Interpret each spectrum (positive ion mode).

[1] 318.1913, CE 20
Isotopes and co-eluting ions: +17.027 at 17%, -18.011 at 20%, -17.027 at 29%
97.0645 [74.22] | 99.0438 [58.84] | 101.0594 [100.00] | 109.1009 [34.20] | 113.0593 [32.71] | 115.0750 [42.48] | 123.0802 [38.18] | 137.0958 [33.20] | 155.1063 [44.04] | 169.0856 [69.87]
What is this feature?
Likely formula C15H24O6 ([M+NH4]+, ion C15H28NO6+). Estimated probability 0.92. RT 16.5 min.
Annotated peaks: 97.0645: C6H9O+; 99.0438: C5H7O2+; 101.0594: C5H9O2+; 109.1009: C8H13+; 113.0593: C6H9O2+; 115.0750: C6H11O2+; 123.0802: C8H11O+; 137.0958: C9H13O+; 155.1063: C9H15O2+; 169.0856: C9H13O3+

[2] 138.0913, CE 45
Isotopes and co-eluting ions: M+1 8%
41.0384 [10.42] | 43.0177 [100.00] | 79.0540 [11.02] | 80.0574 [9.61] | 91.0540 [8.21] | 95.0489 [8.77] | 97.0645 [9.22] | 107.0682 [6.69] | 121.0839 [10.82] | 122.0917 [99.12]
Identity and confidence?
The ion is C8H12NO+. Estimated probability 0.99. RT 16.5 min.
Annotated peaks: 41.0384: C3H5+ (C5H7NO lost); 43.0177: C2H3O+ (C6H9N lost); 79.0540: C6H7+ (C2H5NO lost); 91.0540: C7H7+ (CH5NO lost); 95.0489: C6H7O+ (C2H5N lost); 97.0645: C6H9O+ (C2H3N lost)

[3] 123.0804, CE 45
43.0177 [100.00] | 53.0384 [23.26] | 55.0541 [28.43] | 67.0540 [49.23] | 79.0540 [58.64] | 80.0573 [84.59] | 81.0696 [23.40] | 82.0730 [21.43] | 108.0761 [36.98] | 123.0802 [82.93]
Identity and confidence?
The ion is C8H11O+. Estimated probability 1.00. RT 16.5 min.
Annotated peaks: 43.0177: C2H3O+ (C6H8 lost); 53.0384: C4H5+ (C4H6O lost); 55.0541: C4H7+ (C4H4O lost); 67.0540: C5H7+ (C3H4O lost); 79.0540: C6H7+ (C2H4O lost); 81.0696: C6H9+ (C2H2O lost); 123.0802: C8H11O+ precursor

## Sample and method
Sample origin: Homo sapiens
Instrument: Thermo Orbitrap Fusion Lumos Tribrid
Method: reversed-phase positive mode
Health: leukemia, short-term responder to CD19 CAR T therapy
Material: CAR-T cells
Treatment: untreated control
This injection: outcome: Short term responders
Study: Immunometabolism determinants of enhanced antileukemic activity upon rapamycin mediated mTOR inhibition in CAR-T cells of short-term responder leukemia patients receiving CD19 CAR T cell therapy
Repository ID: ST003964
